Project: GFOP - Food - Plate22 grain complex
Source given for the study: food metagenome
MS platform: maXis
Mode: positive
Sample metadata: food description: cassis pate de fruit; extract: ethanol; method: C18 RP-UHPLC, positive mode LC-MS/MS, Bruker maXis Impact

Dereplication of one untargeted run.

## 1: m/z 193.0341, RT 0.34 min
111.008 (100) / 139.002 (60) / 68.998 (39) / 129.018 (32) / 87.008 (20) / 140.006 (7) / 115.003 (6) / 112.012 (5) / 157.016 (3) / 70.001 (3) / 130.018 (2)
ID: Level 2: Citric acid | C6H8O7 | [M+H]+ | O=C(O)CC(O)(CC(=O)O)C(=O)O.
Peaks: 68.998 = C3HO2+; 87.008 = C3H3O3+; 111.008 = C5H3O3+; 115.003 = C4H3O4+; 129.018 = C5H5O4+

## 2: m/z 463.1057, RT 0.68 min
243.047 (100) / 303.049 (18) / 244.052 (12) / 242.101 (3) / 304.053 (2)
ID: C16H24NaO14+; most likely C8H12O7 as [2M+Na]+. No structure assigned. This ion alone may not settle the call.
Peaks: 243.047 = C8H12NaO7+

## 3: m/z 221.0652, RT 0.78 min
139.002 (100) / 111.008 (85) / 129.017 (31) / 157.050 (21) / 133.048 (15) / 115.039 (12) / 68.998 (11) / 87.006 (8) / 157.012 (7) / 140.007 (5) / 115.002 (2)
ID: C8H13O7+; most likely C8H12O7 as [M+H]+. No structure assigned.
Peaks: 68.998 = C3HO2+; 111.008 = C5H3O3+; 115.039 = C5H7O3+; 129.017 = C5H5O4+; 157.050 = C7H9O4+
Ranked candidates for C8H12O7 [M+H]+: 40% 2-(2-ethoxy-2-oxoethyl)-2-hydroxybutanedioic acid, CCOC(=O)CC(O)(CC(=O)O)C(=O)O; 4% Citronensauredimethylester, COC(=O)CC(O)(CC(=O)OC)C(=O)O; 3% 3-ethoxycarbonyl-3-hydroxypentanedioic acid, CCOC(=O)C(O)(CC(=O)O)CC(=O)O; 53% not listed

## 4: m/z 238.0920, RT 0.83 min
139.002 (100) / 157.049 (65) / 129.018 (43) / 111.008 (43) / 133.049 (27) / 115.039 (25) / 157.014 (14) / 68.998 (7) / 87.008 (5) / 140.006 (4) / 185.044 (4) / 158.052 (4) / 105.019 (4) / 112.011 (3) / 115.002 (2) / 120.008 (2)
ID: C8H16NO7+; most likely C8H12O7 as [M+NH4]+. No structure assigned.
Peaks: 87.008 = C3H3O3+; 111.008 = C5H3O3+; 115.039 = C5H7O3+; 129.018 = C5H5O4+; 133.049 = C5H9O4+; 157.049 = C7H9O4+
Ranked candidates for C8H12O7 [M+NH4]+: 24% 2-(2-ethoxy-2-oxoethyl)-2-hydroxybutanedioic acid, CCOC(=O)CC(O)(CC(=O)O)C(=O)O; 6% 3-ethoxycarbonyl-3-hydroxypentanedioic acid, CCOC(=O)C(O)(CC(=O)O)CC(=O)O; 70% not listed

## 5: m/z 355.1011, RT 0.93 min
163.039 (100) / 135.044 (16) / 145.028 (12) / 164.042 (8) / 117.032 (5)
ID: Neutral formula C16H18O9 ([M+H]+); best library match Chlorogenic Acid, SMILES O=C(C=Cc1ccc(O)c(O)c1)OC1CC(O)(C(=O)O)CC(O)C1O. The spectrum does not separate it from Cryptochlorogenic acid (O=C(C=Cc1ccc(O)c(O)c1)OC1C(O)CC(O)(C(=O)O)CC1O).
Peaks: 135.044 = C8H7O2+; 145.028 = C9H5O2+; 163.039 = C9H7O3+

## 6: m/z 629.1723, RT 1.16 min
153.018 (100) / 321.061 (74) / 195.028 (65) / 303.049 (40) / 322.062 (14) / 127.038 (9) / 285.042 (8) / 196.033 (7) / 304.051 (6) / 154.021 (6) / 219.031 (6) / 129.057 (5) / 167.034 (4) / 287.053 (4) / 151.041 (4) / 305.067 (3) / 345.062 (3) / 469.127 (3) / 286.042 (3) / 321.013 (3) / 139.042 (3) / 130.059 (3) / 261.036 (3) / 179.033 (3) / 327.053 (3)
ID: C27H33O17+; most likely C27H32O17 as [M+H]+. No structure assigned.
Peaks: 153.018 = C7H5O4+; 167.034 = C8H7O4+; 195.028 = C9H7O5+; 287.053 = C15H11O6+; 303.049 = C15H11O7+; 321.061 = C15H13O8+

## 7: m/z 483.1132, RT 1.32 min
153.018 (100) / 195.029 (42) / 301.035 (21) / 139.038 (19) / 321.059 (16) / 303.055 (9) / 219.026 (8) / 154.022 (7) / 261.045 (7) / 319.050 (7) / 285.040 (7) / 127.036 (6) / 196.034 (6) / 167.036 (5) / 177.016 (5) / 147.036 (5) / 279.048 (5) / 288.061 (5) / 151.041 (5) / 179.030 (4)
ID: C21H23O13+; most likely C21H22O13 as [M+H]+. No structure assigned.
Peaks: 139.038 = C7H7O3+; 153.018 = C7H5O4+; 195.029 = C9H7O5+; 261.045 = C6H13O11+; 279.048 = C13H11O7+; 285.040 = C15H9O6+; 301.035 = C15H9O7+; 303.055 = C8H15O12+; 319.050 = C8H15O13+; 321.059 = C15H13O8+

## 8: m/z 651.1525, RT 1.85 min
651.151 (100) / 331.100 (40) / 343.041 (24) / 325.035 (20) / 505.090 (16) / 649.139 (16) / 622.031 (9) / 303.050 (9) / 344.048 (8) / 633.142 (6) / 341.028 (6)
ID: C27H32NaO17+; most likely C27H32O17 as [M+Na]+. No structure assigned.
Peaks: 303.050 = C15H11O7+; 325.035 = C17H9O7+; 633.142 = C27H30NaO16+; 651.151 = C27H32NaO17+ (precursor)

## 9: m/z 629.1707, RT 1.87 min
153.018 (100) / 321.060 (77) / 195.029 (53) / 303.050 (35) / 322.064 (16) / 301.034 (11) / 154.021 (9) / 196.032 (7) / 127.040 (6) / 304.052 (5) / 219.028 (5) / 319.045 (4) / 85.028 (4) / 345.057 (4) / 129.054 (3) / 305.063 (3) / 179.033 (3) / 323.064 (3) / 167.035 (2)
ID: C27H33O17+; most likely C27H32O17 as [M+H]+. No structure assigned.
Peaks: 153.018 = C7H5O4+; 195.029 = C9H7O5+; 219.028 = C11H7O5+; 301.034 = C15H9O7+; 303.050 = C15H11O7+; 321.060 = C15H13O8+

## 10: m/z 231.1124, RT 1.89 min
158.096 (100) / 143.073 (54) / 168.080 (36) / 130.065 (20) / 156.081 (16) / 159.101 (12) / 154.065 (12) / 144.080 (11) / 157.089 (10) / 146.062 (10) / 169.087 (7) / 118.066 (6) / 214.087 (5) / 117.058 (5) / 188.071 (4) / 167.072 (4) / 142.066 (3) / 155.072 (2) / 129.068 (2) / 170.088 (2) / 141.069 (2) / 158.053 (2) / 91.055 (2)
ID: Neutral formula C13H14N2O2 ([M+H]+); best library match Tetrahydroharman-3-carboxylic acid, SMILES CC1NC(C(=O)O)Cc2c1[nH]c1ccccc21. A positional isomer or stereoisomer could give the same spectrum.
Peaks: 118.066 = C8H8N+; 130.065 = C9H8N+ indolylmethyl (quinolinium); 143.073 = C10H9N+•; 144.080 = C10H10N+; 154.065 = C11H8N+; 156.081 = C11H10N+; 157.089 = C11H11N+•; 158.096 = C11H12N+; 168.080 = C12H10N+; 188.071 = C11H10NO2+; 214.087 = C13H12NO2+

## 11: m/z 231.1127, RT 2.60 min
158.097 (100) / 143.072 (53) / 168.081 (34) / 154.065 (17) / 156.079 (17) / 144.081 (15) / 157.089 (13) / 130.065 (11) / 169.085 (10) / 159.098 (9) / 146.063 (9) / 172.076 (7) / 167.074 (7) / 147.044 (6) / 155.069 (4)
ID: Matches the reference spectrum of Tetrahydroharman-3-carboxylic acid. Formula C13H14N2O2, ion [M+H]+, structure CC1NC(C(=O)O)Cc2c1[nH]c1ccccc21.
Peaks: 130.065 = C9H8N+ indolylmethyl (quinolinium); 143.072 = C10H9N+•; 144.081 = C10H10N+; 154.065 = C11H8N+; 157.089 = C11H11N+•; 158.097 = C11H12N+; 168.081 = C12H10N+

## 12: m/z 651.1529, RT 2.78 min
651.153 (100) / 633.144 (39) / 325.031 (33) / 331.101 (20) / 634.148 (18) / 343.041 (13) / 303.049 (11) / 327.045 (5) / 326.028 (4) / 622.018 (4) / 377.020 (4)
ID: C27H32NaO17+; most likely C27H32O17 as [M+Na]+. No structure assigned.
Peaks: 303.049 = C15H11O7+; 325.031 = C15H10NaO7+; 343.041 = C15H12NaO8+; 377.020 = C9H13O16+; 633.144 = C27H30NaO16+; 651.153 = C27H32NaO17+ (precursor)
